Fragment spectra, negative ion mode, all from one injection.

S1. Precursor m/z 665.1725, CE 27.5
59.014 = 2090 (C2H3O2-) / 85.066 = 870 (C5H9O-) / 107.014 = 150 / 113.061 = 710 (C6H9O2-) / 131.071 = 6611 (C6H11O3-) / 132.075 = 210 / 133.029 = 920 (C8H5O2-) / 135.045 = 1200 (C8H7O2-) / 149.024 = 170 / 151.004 = 500 / 161.024 = 880 (C9H5O3-) / 173.082 = 3120 (C8H13O4-) / 175.040 = 290 / 179.035 = 380 / 199.040 = 160 / 284.033 = 530 / 285.040 = 10000 (C15H9O6-) / 286.044 = 690 / 323.077 = 220 / 447.093 = 9268 (C21H19O11-) / 448.096 = 1070 / 459.129 = 410
What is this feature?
The ion is C30H33O17-. Estimated probability 1.00.

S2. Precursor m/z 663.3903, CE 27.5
59.014 = 210 / 61.988 = 200 / 80.965 = 180 / 105.035 = 120 / 132.022 = 1070 / 133.030 = 1410 (C8H5O2-) / 134.038 = 990 (C8H6O2-•) / 135.045 = 110 / 136.016 = 100 / 149.061 = 500 (C9H9O2-) / 160.017 = 5259 / 161.024 = 510 (C9H5O3-) / 175.040 = 5332 (C10H7O3-) / 176.044 = 240 / 177.020 = 280 (C9H5O4-) / 193.050 = 180 / 469.331 = 160 / 505.295 = 140 / 578.272 = 220 / 627.208 = 180 / 633.379 = 220 (C39H53O7- (CH2O lost)) / 663.390 = 10000 (C40H55O8- precursor)
Annotation?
Ion C40H55O8-, likely [M-H]- of C40H56O8; structure open. Estimated probability 0.98.
Chance of each structure for C40H56O8 [M-H]-: 3-O-trans-Feruloyleuscaphic acid, COc1cc(C=CC(=O)OC2C(O)CC3(C)C(CCC4(C)C3CC=C3C5C(C(=O)O)(CCC(C)C5(C)O)CCC34C)C2(C)C)ccc1O (0.08); COc1cc(C=CC(=O)OCC2(C)C(O)CCC3(C)C2CCC2(C)C3CC=C3C4C(C(=O)O)(CCC(C)C4(C)O)CCC32C)ccc1O (0.04); none of these (0.88)

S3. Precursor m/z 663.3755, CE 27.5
59.014 = 1530 (C2H3O2-) / 61.988 = 280 / 71.014 = 630 (C3H3O2-) / 72.993 = 300 (C2HO3-) / 89.024 = 290 (C3H5O3-) / 101.025 = 370 (C4H5O3-) / 113.025 = 260 (C5H5O3-) / 133.029 = 450 (C8H5O2-) / 135.045 = 550 (C8H7O2-) / 161.024 = 1281 (C9H5O3-) / 179.035 = 410 (C9H7O4-) / 257.176 = 1150 (C14H25O4-) / 301.202 = 260 (C16H29O5-) / 311.057 = 300 (C17H11O6-) / 423.290 = 2469 (C28H39O3-) / 424.293 = 340 / 439.323 = 530 (C29H43O3-) / 457.332 = 1340 (C29H45O4-) / 501.322 = 1899 (C30H45O6- (C6H10O5 lost)) / 502.325 = 340 / 601.373 = 350 / 663.375 = 10000 (C36H55O11- precursor)
Which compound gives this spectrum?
The ion is C36H55O11-. Estimated probability 1.00.

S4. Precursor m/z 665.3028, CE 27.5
59.014 = 7568 (C2H3O2-) / 71.014 = 6338 (C3H3O2-) / 72.993 = 550 (C2HO3-) / 73.029 = 1410 (C3H5O2-) / 83.014 = 800 (C4H3O2-) / 85.030 = 2859 (C4H5O2-) / 87.009 = 520 (C3H3O3-) / 89.024 = 2690 (C3H5O3-) / 95.014 = 750 (C5H3O2-) / 99.009 = 720 (C4H3O3-) / 101.025 = 3230 (C4H5O3-) / 113.024 = 2771 (C5H5O3-) / 119.035 = 770 (C4H7O4-) / 143.035 = 580 (C6H7O4-) / 161.046 = 990 (C6H9O5-) / 399.240 = 1000 (C21H35O7-) / 417.251 = 870 (C21H37O8-) / 561.292 = 10000 (C27H45O12- (C3H4O4 lost)) / 562.296 = 1379 / 579.302 = 7959 / 580.304 = 1170 / 621.313 = 2380 (C29H49O14- (CO2 lost))
What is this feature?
Ion C30H49O16-, likely [M-H]- of C30H50O16; structure open. Estimated probability 0.95.

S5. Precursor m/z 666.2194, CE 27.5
132.022 = 890 / 133.030 = 650 (C8H5O2-) / 133.053 = 4309 (C8H7NO-•) / 134.037 = 2150 (C8H6O2-•) / 135.045 = 800 (C8H7O2-) / 149.061 = 1060 (C9H9O2-) / 160.017 = 3911 / 161.024 = 9019 (C9H5O3-) / 162.028 = 330 / 175.040 = 4810 (C10H7O3-) / 193.051 = 810 (C10H9O4-) / 234.077 = 340 / 252.079 = 550 / 295.085 = 1130 (C17H13NO4-•) / 310.108 = 10000 (C18H16NO4-) / 311.112 = 890 / 328.119 = 830 (C18H18NO5-) / 337.093 = 5591 (C16H17O8-) / 338.095 = 360 / 572.178 = 580 (C28H30NO12- (C6H6O lost)) / 648.208 = 2720 (C34H34NO12- (H2O lost)) / 649.211 = 600
Best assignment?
Best ion formula, uncertain: C34H36NO13-. Estimated probability 0.61.
Chance of each structure for C34H37NO13 [M-H]-: C=CC1C(OC2OC(CO)C(O)C(O)C2OC(=O)C=Cc2ccc(O)c(OC)c2)OC=C2C(=O)N3CCc4cc(O)c(O)cc4C3CC21 (0.19); C=CC1C(OC2OC(COC(=O)C=Cc3ccc(O)c(OC)c3)C(O)C(O)C2O)OC=C2C(=O)N3CCc4cc(O)c(O)cc4C3CC21 (0.14); none of these (0.67)

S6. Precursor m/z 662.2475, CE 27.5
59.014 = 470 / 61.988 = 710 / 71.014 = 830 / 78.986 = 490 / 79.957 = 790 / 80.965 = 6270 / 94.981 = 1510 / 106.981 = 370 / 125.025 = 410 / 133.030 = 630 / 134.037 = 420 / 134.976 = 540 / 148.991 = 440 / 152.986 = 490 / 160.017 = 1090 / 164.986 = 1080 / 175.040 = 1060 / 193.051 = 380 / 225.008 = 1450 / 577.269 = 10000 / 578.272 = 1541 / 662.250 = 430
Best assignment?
Unassigned.

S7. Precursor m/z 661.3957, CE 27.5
55.019 = 150 / 57.035 = 100 / 59.014 = 10000 (C2H3O2-) / 71.014 = 1110 (C3H3O2-) / 73.030 = 540 (C3H5O2-) / 83.014 = 380 / 85.030 = 650 (C4H5O2-) / 95.014 = 120 / 99.009 = 160 / 101.024 = 1479 (C4H5O3-) / 113.024 = 410 (C5H5O3-) / 125.024 = 160 / 143.035 = 160 / 161.046 = 510 (C6H9O5-) / 457.332 = 1090 (C29H45O4-) / 458.334 = 160 / 601.374 = 790 (C35H53O8- (C2H4O2 lost)) / 602.378 = 150 / 619.385 = 1770 (C35H55O9- (C2H2O lost)) / 620.388 = 370 / 661.396 = 210 (C37H57O10- precursor)
Annotation?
Ion C37H57O10-, likely [M-H]- of C37H58O10; structure open. Class: Prenol lipids. Estimated probability 0.98.

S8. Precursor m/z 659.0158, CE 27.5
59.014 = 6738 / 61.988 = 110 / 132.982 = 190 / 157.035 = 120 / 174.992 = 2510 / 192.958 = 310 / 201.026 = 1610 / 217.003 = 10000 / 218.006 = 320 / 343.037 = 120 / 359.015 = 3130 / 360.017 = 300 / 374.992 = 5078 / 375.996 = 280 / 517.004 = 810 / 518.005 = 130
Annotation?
Unknown.

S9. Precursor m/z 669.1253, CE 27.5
109.030 = 10000 (C6H5O2-) / 133.030 = 1260 (C8H5O2-) / 135.045 = 1400 (C8H7O2-) / 147.045 = 870 (C9H7O2-) / 149.024 = 970 (C8H5O3-) / 150.032 = 880 / 159.045 = 3669 (C10H7O2-) / 161.024 = 2729 (C9H5O3-) / 175.040 = 790 (C10H7O3-) / 179.035 = 610 (C9H7O4-) / 203.035 = 3101 (C11H7O4-) / 254.058 = 470 / 267.066 = 1260 (C16H11O4-) / 269.082 = 3391 (C16H13O4-) / 283.061 = 490 (C16H11O5-) / 309.040 = 600 / 311.056 = 2571 (C17H11O6-) / 313.072 = 6182 (C17H13O6-) / 314.075 = 540 / 357.061 = 7271 (C18H13O8-) / 358.064 = 610 / 445.093 = 1240
Which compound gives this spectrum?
The ion is C35H25O14-. Estimated probability 0.99.

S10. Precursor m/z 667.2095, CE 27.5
59.014 = 1920 (C2H3O2-) / 69.035 = 200 / 71.014 = 1090 (C3H3O2-) / 72.993 = 210 / 85.030 = 200 / 85.066 = 700 (C5H9O-) / 89.024 = 1110 (C3H5O3-) / 95.014 = 180 / 97.029 = 790 (C5H5O2-) / 101.024 = 930 (C4H5O3-) / 113.024 = 450 (C5H5O3-) / 113.061 = 200 / 119.035 = 370 / 119.050 = 650 (C8H7O-) / 125.024 = 5811 (C6H5O3-) / 126.028 = 220 / 131.071 = 3040 (C6H11O3-) / 135.030 = 260 / 135.045 = 210 / 163.040 = 700 (C9H7O3-) / 293.124 = 10000 (C12H21O8-) / 294.128 = 670
Annotation?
Best ion formula, uncertain: C27H39O19-. Estimated probability 0.81.

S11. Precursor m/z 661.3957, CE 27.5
59.014 = 10000 (C2H3O2-) / 60.017 = 120 / 61.988 = 110 / 71.014 = 580 (C3H3O2-) / 73.029 = 190 / 83.014 = 130 / 85.030 = 300 / 101.024 = 320 / 113.025 = 260 / 135.045 = 180 / 161.025 = 250 / 161.046 = 240 / 457.329 = 130 / 601.375 = 470 (C35H53O8- (C2H4O2 lost)) / 602.381 = 110 / 619.384 = 430 / 620.392 = 100
Best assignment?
Ion C37H57O10-, likely [M-H]- of C37H58O10; structure open. Estimated probability 0.99.

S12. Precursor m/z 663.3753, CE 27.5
55.019 = 700 (C3H3O-) / 59.014 = 4861 (C2H3O2-) / 71.014 = 7339 (C3H3O2-) / 73.029 = 3140 (C3H5O2-) / 83.014 = 1570 (C4H3O2-) / 85.030 = 3840 (C4H5O2-) / 89.024 = 1010 (C3H5O3-) / 95.014 = 540 (C5H3O2-) / 99.009 = 1150 (C4H3O3-) / 101.024 = 10000 (C4H5O3-) / 113.025 = 3359 (C5H5O3-) / 159.030 = 750 (C6H7O5-) / 161.046 = 4180 (C6H9O5-) / 255.196 = 650 (C15H27O3-) / 421.316 = 620 / 501.323 = 1910 (C30H45O6- (C6H10O5 lost)) / 583.364 = 1350 (C35H51O7- (CH4O4 lost)) / 601.373 = 1331 / 615.354 = 1220 (C35H51O9- (CH4O2 lost)) / 619.385 = 1770 (C35H55O9- (CO2 lost)) / 633.366 = 1700 (C35H53O10- (CH2O lost)) / 663.375 = 3359 (C36H55O11- precursor)
Annotation?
Ion C36H55O11-, likely [M-H]- of C36H56O11; structure open. Estimated probability 0.99.
Chance of each structure for C36H56O11 [M-H]-: CC1(C)C(OC2OC(CO)C(O)C(O)C2O)C(O)CC2(C)C1CCC1(C)C2CC=C2C3C4(CCC(CO)(OC4=O)C3(C)O)CCC21C (0.16); C=C(C)CCC(=O)C(C)(O)C1C(O)CC2(C)C3CC=C4C(CC(O)C(OC5OC(CO)C(O)C(O)C5O)C4(C)C)C3(C)C(=O)CC12C (0.09); CC1(C)CCC23C(=O)OC4(C5OC5C5C6(C)CCC(OC7OC(CO)C(O)C(O)C7O)C(C)(CO)C6CCC5(C)C4(C)CC2O)C3C1 (0.03); none of these (0.72)

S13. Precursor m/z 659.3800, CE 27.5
59.014 = 7920 (C2H3O2-) / 71.014 = 1790 (C3H3O2-) / 73.029 = 880 (C3H5O2-) / 85.029 = 1310 (C4H5O2-) / 99.009 = 430 (C4H3O3-) / 101.024 = 1170 (C4H5O3-) / 111.081 = 890 (C7H11O-) / 113.025 = 870 (C5H5O3-) / 116.928 = 710 / 127.004 = 2180 (C5H3O4-) / 135.045 = 510 (C8H7O2-) / 153.092 = 540 (C9H13O2-) / 203.108 = 460 (C13H15O2-) / 289.217 = 600 / 437.307 = 1140 (C29H41O3-) / 455.316 = 3401 / 456.319 = 540 / 581.347 = 480 / 599.359 = 10000 (C35H51O8- (C2H4O2 lost)) / 600.362 = 2111 / 617.370 = 1650 (C35H53O9- (C2H2O lost)) / 659.380 = 8921 (C37H55O10- precursor)
What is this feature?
The ion is C37H55O10-. Estimated probability 0.97.

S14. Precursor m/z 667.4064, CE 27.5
55.019 = 430 (C3H3O-) / 57.035 = 390 (C3H5O-) / 59.014 = 2350 (C2H3O2-) / 71.014 = 4480 (C3H3O2-) / 72.993 = 230 (C2HO3-) / 73.029 = 1479 (C3H5O2-) / 83.014 = 1030 (C4H3O2-) / 85.030 = 2520 (C4H5O2-) / 89.024 = 660 (C3H5O3-) / 95.014 = 410 (C5H3O2-) / 99.009 = 710 (C4H3O3-) / 101.024 = 3589 (C4H5O3-) / 113.025 = 1890 (C5H5O3-) / 135.045 = 240 (C8H7O2-) / 159.030 = 440 (C6H7O5-) / 161.025 = 390 (C9H5O3-) / 161.045 = 1620 (C6H9O5-) / 311.055 = 380 / 605.406 = 1760 (C35H57O8- (CH2O3 lost)) / 606.408 = 400 / 623.417 = 850 (C35H59O9- (CO2 lost)) / 667.406 = 10000 (C36H59O11- precursor)
What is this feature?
The ion is C36H59O11-. Estimated probability 1.00.

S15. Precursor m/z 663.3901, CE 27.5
95.050 = 80 / 105.035 = 310 (C7H5O-) / 119.050 = 60 / 132.022 = 790 / 133.030 = 2000 (C8H5O2-) / 134.037 = 830 (C8H6O2-•) / 136.016 = 60 / 137.024 = 50 / 147.045 = 60 / 149.061 = 230 (C9H9O2-) / 160.017 = 3870 / 161.021 = 170 / 175.040 = 3640 (C10H7O3-) / 176.044 = 190 / 177.019 = 350 (C9H5O4-) / 178.027 = 50 / 193.050 = 740 (C10H9O4-) / 604.375 = 70 / 619.399 = 110 / 645.379 = 190 / 648.365 = 220 / 663.390 = 10000 (C40H55O8- precursor)
Best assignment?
Ion C40H55O8-, likely [M-H]- of C40H56O8; structure open. Estimated probability 0.99.
Chance of each structure for C40H56O8 [M-H]-: 3-O-trans-Feruloyleuscaphic acid, COc1cc(C=CC(=O)OC2C(O)CC3(C)C(CCC4(C)C3CC=C3C5C(C(=O)O)(CCC(C)C5(C)O)CCC34C)C2(C)C)ccc1O (0.08); COc1cc(C=CC(=O)OCC2(C)C(O)CCC3(C)C2CCC2(C)C3CC=C3C4C(C(=O)O)(CCC(C)C4(C)O)CCC32C)ccc1O (0.04); none of these (0.88)

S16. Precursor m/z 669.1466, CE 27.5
59.014 = 1250 (C2H3O2-) / 61.988 = 2290 / 108.022 = 10000 (C6H4O2-•) / 109.030 = 6782 (C6H5O2-) / 135.045 = 2549 (C8H7O2-) / 146.038 = 2300 (C9H6O2-•) / 147.045 = 3979 (C9H7O2-) / 152.012 = 7920 (C7H4O4-•) / 153.019 = 3630 (C7H5O4-) / 159.045 = 2130 (C10H7O2-) / 161.025 = 1920 (C9H5O3-) / 265.050 = 1790 (C16H9O4-) / 266.058 = 4409 / 267.065 = 1810 / 281.083 = 1290 (C17H13O4-) / 294.054 = 2561 (C17H10O5-•) / 309.077 = 1949 (C18H13O5-) / 315.073 = 1790 (C13H15O9-) / 353.066 = 6650 / 547.110 = 4810 (C25H23O14- (C7H6O2 lost)) / 625.157 = 3911 (C31H29O14- (CO2 lost)) / 669.145 = 8462 (C32H29O16- precursor)
Best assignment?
The ion is C32H29O16-. Estimated probability 1.00.

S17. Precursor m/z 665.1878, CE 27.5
59.014 = 610 (C2H3O2-) / 71.014 = 400 (C3H3O2-) / 117.034 = 490 (C8H5O-) / 119.050 = 10000 (C8H7O-) / 133.030 = 770 (C8H5O2-) / 134.038 = 420 / 135.045 = 930 (C8H7O2-) / 145.030 = 2390 (C9H5O2-) / 160.017 = 1390 / 161.024 = 2460 (C9H5O3-) / 163.040 = 4221 (C9H7O3-) / 175.040 = 1840 (C10H7O3-) / 177.056 = 540 (C10H9O3-) / 179.035 = 530 (C9H7O4-) / 181.051 = 600 (C9H9O4-) / 323.077 = 700 (C15H15O8-) / 327.087 = 620 / 337.093 = 1260 / 489.140 = 740 / 501.140 = 3879 (C25H25O11- (C9H8O3 lost)) / 502.143 = 520 / 665.188 = 710 (C34H33O14- precursor)
What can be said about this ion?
The ion is C34H33O14-. Estimated probability 0.99.

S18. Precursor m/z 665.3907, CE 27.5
59.014 = 1310 (C2H3O2-) / 71.014 = 900 (C3H3O2-) / 72.993 = 660 (C2HO3-) / 85.030 = 220 (C4H5O2-) / 89.024 = 550 (C3H5O3-) / 101.025 = 560 (C4H5O3-) / 113.024 = 250 (C5H5O3-) / 123.045 = 190 (C7H7O2-) / 133.030 = 230 (C8H5O2-) / 135.045 = 660 (C8H7O2-) / 147.045 = 150 (C9H7O2-) / 161.024 = 590 (C9H5O3-) / 179.035 = 480 (C9H7O4-) / 197.045 = 800 (C9H9O5-) / 266.058 = 160 / 353.067 = 310 (C19H13O7-) / 359.104 = 190 / 503.140 = 410 / 503.338 = 1700 (C30H47O6- (C6H10O5 lost)) / 504.342 = 270 / 521.132 = 230 / 665.391 = 10000 (C36H57O11- precursor)
What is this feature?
Ion C36H57O11-, likely [M-H]- of C36H58O11; structure open. Estimated probability 0.98.

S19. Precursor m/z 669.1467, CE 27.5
108.022 = 10000 (C6H4O2-•) / 109.030 = 5879 (C6H5O2-) / 135.045 = 1689 (C8H7O2-) / 145.030 = 1250 (C9H5O2-) / 146.037 = 2410 (C9H6O2-•) / 147.045 = 4399 (C9H7O2-) / 152.011 = 8730 (C7H4O4-•) / 153.019 = 4070 (C7H5O4-) / 159.045 = 2739 (C10H7O2-) / 161.025 = 1429 (C9H5O3-) / 229.014 = 1490 / 265.050 = 1920 (C16H9O4-) / 266.058 = 4441 (C16H10O4-•) / 267.065 = 1620 / 281.082 = 1790 (C17H13O4-) / 294.053 = 1910 (C17H10O5-•) / 309.076 = 2150 / 315.073 = 1460 (C13H15O9-) / 353.066 = 7231 (C19H13O7-) / 547.109 = 6040 (C25H23O14- (C7H6O2 lost)) / 625.156 = 3950 (C31H29O14- (CO2 lost)) / 669.145 = 9541 (C32H29O16- precursor)
Which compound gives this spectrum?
Ion C32H29O16-, likely [M-H]- of C32H30O16; structure open. Estimated probability 0.99.

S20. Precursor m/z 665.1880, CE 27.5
59.014 = 990 (C2H3O2-) / 71.014 = 1070 (C3H3O2-) / 101.024 = 760 (C4H5O3-) / 117.035 = 620 (C8H5O-) / 119.050 = 10000 (C8H7O-) / 135.045 = 950 (C8H7O2-) / 145.030 = 3220 (C9H5O2-) / 160.017 = 1801 / 161.025 = 1200 (C9H5O3-) / 163.040 = 6450 (C9H7O3-) / 175.040 = 2440 (C10H7O3-) / 181.051 = 740 (C9H9O4-) / 307.025 = 670 / 309.041 = 660 (C17H9O6-) / 337.093 = 1420 (C16H17O8-) / 485.327 = 690 / 501.141 = 4971 (C25H25O11- (C9H8O3 lost)) / 502.144 = 610 / 502.325 = 1580 / 503.337 = 8408 / 621.403 = 700 / 665.192 = 670 (C34H33O14- precursor)
Which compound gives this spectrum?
The ion is C34H33O14-. Estimated probability 0.99.

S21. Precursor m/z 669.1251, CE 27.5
109.030 = 9141 (C6H5O2-) / 133.030 = 1200 (C8H5O2-) / 135.045 = 1400 (C8H7O2-) / 145.029 = 730 (C9H5O2-) / 147.045 = 1130 (C9H7O2-) / 149.024 = 1040 (C8H5O3-) / 159.045 = 3301 (C10H7O2-) / 161.024 = 2480 (C9H5O3-) / 175.040 = 860 (C10H7O3-) / 179.035 = 780 (C9H7O4-) / 203.035 = 2350 (C11H7O4-) / 255.066 = 650 (C15H11O4-) / 267.066 = 1580 (C16H11O4-) / 269.082 = 3440 (C16H13O4-) / 283.062 = 820 (C16H11O5-) / 311.056 = 3540 (C17H11O6-) / 313.072 = 1980 (C17H13O6-) / 339.051 = 1790 (C18H11O7-) / 357.062 = 10000 (C18H13O8-) / 358.065 = 930 / 445.093 = 1379 (C25H17O8-) / 489.083 = 1050 (C26H17O10- (C9H8O4 lost))
What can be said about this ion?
The ion is C35H25O14-. Estimated probability 0.99.

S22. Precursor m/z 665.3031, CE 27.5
59.014 = 9790 (C2H3O2-) / 61.988 = 980 / 71.014 = 6948 (C3H3O2-) / 73.030 = 1780 (C3H5O2-) / 83.014 = 890 (C4H3O2-) / 85.030 = 2590 (C4H5O2-) / 87.009 = 670 (C3H3O3-) / 89.024 = 3020 (C3H5O3-) / 95.014 = 720 (C5H3O2-) / 99.009 = 690 (C4H3O3-) / 101.024 = 3589 (C4H5O3-) / 113.025 = 3330 (C5H5O3-) / 119.035 = 920 (C4H7O4-) / 135.045 = 700 (C8H7O2-) / 161.046 = 840 (C6H9O5-) / 399.239 = 860 (C21H35O7-) / 417.252 = 820 (C21H37O8-) / 561.292 = 10000 (C27H45O12- (C3H4O4 lost)) / 562.295 = 1370 / 579.302 = 6812 (C27H47O13- (C3H2O3 lost)) / 580.306 = 1150 / 621.314 = 1930 (C29H49O14- (CO2 lost))
What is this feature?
The ion is C30H49O16-. Estimated probability 0.95.

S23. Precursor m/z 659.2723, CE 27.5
59.014 = 660 (C2H3O2-) / 80.050 = 720 (C5H6N-) / 108.046 = 490 (C6H6NO-) / 122.061 = 2220 (C7H8NO-) / 134.061 = 1070 (C8H8NO-) / 135.045 = 980 (C8H7O2-) / 152.072 = 4529 (C8H10NO2-) / 161.024 = 1110 (C9H5O3-) / 179.035 = 530 (C9H7O4-) / 180.067 = 690 (C9H10NO3-) / 188.072 = 1639 (C11H10NO2-) / 225.103 = 620 (C14H13N2O-) / 253.098 = 1030 (C15H13N2O2-) / 267.113 = 500 / 295.109 = 3831 (C17H15N2O3-) / 302.123 = 540 / 307.109 = 1570 (C18H15N2O3-) / 460.188 = 4099 (C26H26N3O5- (C9H13NO4 lost)) / 504.178 = 10000 (C27H26N3O7- (C8H13NO2 lost)) / 505.181 = 1639 / 536.204 = 6030 (C28H30N3O8- (C7H9NO lost)) / 537.208 = 1100
Identity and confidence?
Ion C35H39N4O9-, likely [M-H]- of C35H40N4O9; structure open. Class: Tetrapyrroles and derivatives. Estimated probability 0.99.
Chance of each structure for C35H40N4O9 [M-H]-: C=CC1=C(C)C(C(O)c2[nH]c(C3c4[nH]c(Cc5[nH]c(C=O)c(C)c5CCO)c(C)c4C(=O)C3C(=O)OC)c(CCC(=O)O)c2C)NC1=O (in silico) (0.13); none of these (0.87)

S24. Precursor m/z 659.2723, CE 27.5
80.051 = 620 (C5H6N-) / 107.038 = 480 / 122.061 = 2859 (C7H8NO-) / 134.061 = 950 (C8H8NO-) / 152.072 = 4651 (C8H10NO2-) / 180.066 = 870 (C9H10NO3-) / 188.072 = 1650 (C11H10NO2-) / 225.103 = 530 (C14H13N2O-) / 227.119 = 410 (C14H15N2O-) / 245.129 = 480 / 253.098 = 890 (C15H13N2O2-) / 267.113 = 560 / 295.108 = 3291 / 307.109 = 1410 (C18H15N2O3-) / 460.188 = 4180 (C26H26N3O5- (C9H13NO4 lost)) / 461.191 = 600 / 504.178 = 10000 (C27H26N3O7- (C8H13NO2 lost)) / 505.181 = 1580 / 536.203 = 5562 (C28H30N3O8- (C7H9NO lost)) / 537.208 = 1050 / 609.234 = 460 / 627.245 = 530
Annotation?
Ion C35H39N4O9-, likely [M-H]- of C35H40N4O9; structure open. Class: Tetrapyrroles and derivatives. Estimated probability 1.00.
Chance of each structure for C35H40N4O9 [M-H]-: C=CC1=C(C)C(C(O)c2[nH]c(C3c4[nH]c(Cc5[nH]c(C=O)c(C)c5CCO)c(C)c4C(=O)C3C(=O)OC)c(CCC(=O)O)c2C)NC1=O (in silico) (0.13); none of these (0.87)

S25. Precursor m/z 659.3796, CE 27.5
59.014 = 10000 (C2H3O2-) / 71.014 = 830 (C3H3O2-) / 73.029 = 260 / 83.014 = 120 / 85.030 = 380 / 89.025 = 120 / 99.009 = 100 / 101.024 = 560 (C4H5O3-) / 113.024 = 310 / 161.046 = 360 / 455.317 = 380 / 599.359 = 730 (C35H51O8- (C2H4O2 lost)) / 600.362 = 140 / 617.369 = 480 (C35H53O9- (C2H2O lost)) / 659.380 = 140 (C37H55O10- precursor)
Best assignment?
Ion C37H55O10-, likely [M-H]- of C37H56O10; structure open. Estimated probability 0.95.

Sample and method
Species named by the depositors: Perilla frutescens
Acquired on: Q Exactive
Study: Reference metabolome of Perilla frutescens, several tissues, redundant spectra removed
